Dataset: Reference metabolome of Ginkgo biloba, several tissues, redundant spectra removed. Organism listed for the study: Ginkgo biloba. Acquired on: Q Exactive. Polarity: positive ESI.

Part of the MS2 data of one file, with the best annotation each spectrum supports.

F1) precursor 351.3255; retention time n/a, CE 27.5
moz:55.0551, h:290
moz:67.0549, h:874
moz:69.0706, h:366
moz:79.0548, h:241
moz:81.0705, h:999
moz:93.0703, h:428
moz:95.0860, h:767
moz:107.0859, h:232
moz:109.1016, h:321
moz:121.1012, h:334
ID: Fragments: 121.1012 C9H13+, 95.0860 C7H11+, 93.0703 C7H9+, 81.0705 C6H9+, 69.0706 C5H9+, 67.0549 C5H7+. Composition C23H43O2+; not identified further. Confidence 0.98.

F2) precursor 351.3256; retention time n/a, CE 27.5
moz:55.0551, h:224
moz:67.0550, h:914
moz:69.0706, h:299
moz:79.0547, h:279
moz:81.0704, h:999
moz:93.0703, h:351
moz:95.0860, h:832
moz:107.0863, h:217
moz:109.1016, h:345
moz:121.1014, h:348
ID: Assigned ions: 95.0860 C7H11+, 81.0704 C6H9+, 67.0550 C5H7+. Composition C23H43O2+; not identified further. Confidence 0.98.

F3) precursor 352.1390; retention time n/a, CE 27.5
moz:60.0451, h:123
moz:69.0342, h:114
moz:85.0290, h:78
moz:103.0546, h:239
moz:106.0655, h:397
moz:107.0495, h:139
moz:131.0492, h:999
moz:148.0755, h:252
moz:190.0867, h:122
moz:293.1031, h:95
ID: Main product ions: 148.0755 C9H10NO+, 131.0492 C9H7O+, 106.0655 C7H8N+, 103.0546 C8H7+. Composition C17H22NO7+; not identified further. Confidence 0.95.

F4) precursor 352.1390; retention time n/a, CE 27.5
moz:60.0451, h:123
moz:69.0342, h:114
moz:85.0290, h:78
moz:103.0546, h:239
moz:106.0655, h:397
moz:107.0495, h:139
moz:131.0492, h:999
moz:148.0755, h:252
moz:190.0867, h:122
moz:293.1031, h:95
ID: Assigned ions: 148.0755 C9H10NO+, 131.0492 C9H7O+, 106.0655 C7H8N+. Composition C17H22NO7+; not identified further. Confidence 0.95.

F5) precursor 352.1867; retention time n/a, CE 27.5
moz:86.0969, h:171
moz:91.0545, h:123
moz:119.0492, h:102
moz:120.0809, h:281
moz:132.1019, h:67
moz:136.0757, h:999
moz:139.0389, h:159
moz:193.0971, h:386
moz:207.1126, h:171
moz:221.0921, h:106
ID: Main product ions: 193.0971 C10H13N2O2+, 136.0757 C8H10NO+. Ion C17H26N3O5+, likely [M+H]+ of C17H25N3O5; structure open. Confidence 0.96.

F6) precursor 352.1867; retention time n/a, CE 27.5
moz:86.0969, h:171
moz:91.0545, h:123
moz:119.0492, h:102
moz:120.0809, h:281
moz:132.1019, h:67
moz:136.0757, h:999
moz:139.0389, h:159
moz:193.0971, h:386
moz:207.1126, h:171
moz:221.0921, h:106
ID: Ion C17H26N3O5+, likely [M+H]+ of C17H25N3O5; structure open. Confidence 0.96.

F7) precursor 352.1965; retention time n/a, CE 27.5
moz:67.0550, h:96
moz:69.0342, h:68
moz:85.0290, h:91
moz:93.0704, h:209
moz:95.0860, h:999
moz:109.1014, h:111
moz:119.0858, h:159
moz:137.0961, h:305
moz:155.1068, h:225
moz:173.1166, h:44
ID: Assigned ions: 155.1068 C9H15O2+, 137.0961 C9H13O+, 119.0858 C9H11+, 109.1014 C8H13+, 95.0860 C7H11+, 93.0704 C7H9+. Ion C15H30NO8+, likely [M+NH4]+ of C15H26O8; structure open. Confidence 0.98.

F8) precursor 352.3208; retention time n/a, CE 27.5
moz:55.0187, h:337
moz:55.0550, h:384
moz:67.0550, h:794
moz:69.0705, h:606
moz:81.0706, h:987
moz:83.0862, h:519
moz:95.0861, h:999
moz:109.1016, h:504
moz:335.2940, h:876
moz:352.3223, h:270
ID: Main product ions: 95.0861 C7H11+, 81.0706 C6H9+. Composition C22H42NO2+; not identified further. Confidence 0.99.

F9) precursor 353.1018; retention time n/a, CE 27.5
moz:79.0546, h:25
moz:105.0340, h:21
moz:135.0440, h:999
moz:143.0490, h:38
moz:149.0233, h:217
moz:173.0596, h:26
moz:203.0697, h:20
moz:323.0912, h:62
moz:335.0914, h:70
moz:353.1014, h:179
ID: Peaks explained: 335.0914 C20H15O5+, 323.0912 C19H15O5+, 149.0233 C8H5O3+, 135.0440 C8H7O2+. Composition C20H17O6+; not identified further. Confidence 0.99.

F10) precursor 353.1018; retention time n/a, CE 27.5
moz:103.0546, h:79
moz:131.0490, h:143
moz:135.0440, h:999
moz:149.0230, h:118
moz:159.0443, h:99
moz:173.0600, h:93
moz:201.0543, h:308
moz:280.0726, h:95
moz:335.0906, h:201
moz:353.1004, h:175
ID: Composition C20H17O6+; not identified further. Confidence 1.00.

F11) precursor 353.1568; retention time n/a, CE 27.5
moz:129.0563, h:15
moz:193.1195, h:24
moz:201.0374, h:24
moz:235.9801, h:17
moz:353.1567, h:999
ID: Main product ions: 201.0374 C6H10NaO6+, 193.1195 C10H18NaO2+. Composition C16H26NaO7+; not identified further. Confidence 0.93.

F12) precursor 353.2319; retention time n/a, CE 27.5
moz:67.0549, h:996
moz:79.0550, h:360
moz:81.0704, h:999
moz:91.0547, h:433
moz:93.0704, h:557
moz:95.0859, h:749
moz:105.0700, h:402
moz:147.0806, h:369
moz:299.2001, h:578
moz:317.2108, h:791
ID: Assigned ions: 317.2108 C20H29O3+, 81.0704 C6H9+, 67.0549 C5H7+. Composition C20H33O5+; not identified further. Confidence 0.99.

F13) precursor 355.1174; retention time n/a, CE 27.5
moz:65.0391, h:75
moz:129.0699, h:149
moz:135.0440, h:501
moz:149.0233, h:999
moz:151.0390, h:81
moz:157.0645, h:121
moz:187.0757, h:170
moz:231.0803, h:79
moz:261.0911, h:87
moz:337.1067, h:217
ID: Peaks explained: 149.0233 C8H5O3+, 135.0440 C8H7O2+. Best ion formula, uncertain: C20H19O6+. Confidence 0.70.

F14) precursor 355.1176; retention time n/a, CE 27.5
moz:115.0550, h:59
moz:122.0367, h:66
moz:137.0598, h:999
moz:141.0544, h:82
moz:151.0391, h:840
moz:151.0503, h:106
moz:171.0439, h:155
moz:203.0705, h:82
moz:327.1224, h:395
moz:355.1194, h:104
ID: Main product ions: 327.1224 C19H19O5+, 203.0705 C12H11O3+, 171.0439 C11H7O2+, 151.0391 C8H7O3+, 141.0544 C7H9O3+, 137.0598 C8H9O2+. Composition C20H19O6+; not identified further. Confidence 1.00.
Possible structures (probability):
COc1cc(C2Oc3c(OC)cc(C=CC=O)cc3C2C=O)ccc1O as [M+H]+ (0.20)
COc1cc(C=C(C=O)C(C=O)=Cc2ccc(O)c(OC)c2)ccc1O as [M+H]+ (0.08)
COc1cc(C2OC(=O)C3C(c4ccc(O)c(OC)c4)OCC23)ccc1O as [M+H-H2O]+ (0.04)
COc1cc(C(=O)C2COCC2C(=O)c2ccc(O)c(OC)c2)ccc1O as [M+H-H2O]+ (0.03)
Preussidone, COc1cc(C2=CC(=O)C(C)(c3ccc(O)c(OC)c3)C2=O)ccc1O as [M+H]+ (0.03)
not listed (0.62)

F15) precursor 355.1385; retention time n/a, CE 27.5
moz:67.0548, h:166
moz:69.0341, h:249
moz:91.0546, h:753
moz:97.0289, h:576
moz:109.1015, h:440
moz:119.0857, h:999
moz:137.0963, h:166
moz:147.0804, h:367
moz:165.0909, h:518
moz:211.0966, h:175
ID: Fragments: 165.0909 C10H13O2+, 119.0857 C9H11+, 97.0289 C5H5O2+, 91.0546 C7H7+. Composition C17H23O8+; not identified further. Confidence 0.99.

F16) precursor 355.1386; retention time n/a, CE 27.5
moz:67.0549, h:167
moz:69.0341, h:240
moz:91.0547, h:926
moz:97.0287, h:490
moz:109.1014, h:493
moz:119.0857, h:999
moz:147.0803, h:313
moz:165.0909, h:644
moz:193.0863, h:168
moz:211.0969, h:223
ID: Main product ions: 119.0857 C9H11+, 91.0547 C7H7+. Composition C17H23O8+; not identified further. Confidence 0.99.

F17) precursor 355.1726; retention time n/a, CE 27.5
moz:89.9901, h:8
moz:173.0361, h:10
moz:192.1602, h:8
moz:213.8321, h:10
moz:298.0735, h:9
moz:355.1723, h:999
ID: Unassigned.

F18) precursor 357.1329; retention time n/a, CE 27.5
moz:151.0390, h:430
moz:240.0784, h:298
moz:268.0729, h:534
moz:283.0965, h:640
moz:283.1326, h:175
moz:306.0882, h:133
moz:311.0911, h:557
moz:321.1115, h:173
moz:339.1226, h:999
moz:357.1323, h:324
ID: Fragment formulas: 339.1226 C20H19O5+, 321.1115 C20H17O4+, 311.0911 C18H15O5+, 283.1326 C18H19O3+, 283.0965 C17H15O4+, 151.0390 C8H7O3+. Composition C20H21O6+; not identified further. Confidence 1.00.

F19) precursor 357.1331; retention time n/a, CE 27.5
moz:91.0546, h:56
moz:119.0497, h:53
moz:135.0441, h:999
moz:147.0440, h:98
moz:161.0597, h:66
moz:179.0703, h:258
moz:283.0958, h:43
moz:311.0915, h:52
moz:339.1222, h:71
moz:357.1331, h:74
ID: Main product ions: 339.1222 C20H19O5+, 179.0703 C10H11O3+, 161.0597 C10H9O2+, 147.0440 C9H7O2+, 135.0441 C8H7O2+, 91.0546 C7H7+. Composition C20H21O6+; not identified further. Confidence 1.00.

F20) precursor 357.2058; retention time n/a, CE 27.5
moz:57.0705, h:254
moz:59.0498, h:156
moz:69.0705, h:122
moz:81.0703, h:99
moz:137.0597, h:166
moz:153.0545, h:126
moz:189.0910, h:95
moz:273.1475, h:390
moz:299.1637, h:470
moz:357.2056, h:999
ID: Fragments: 299.1637 C19H23O3+, 153.0545 C8H9O3+, 137.0597 C8H9O2+, 69.0705 C5H9+, 59.0498 C3H7O+, 57.0705 C4H9+. Composition C22H29O4+; not identified further. Confidence 0.95.
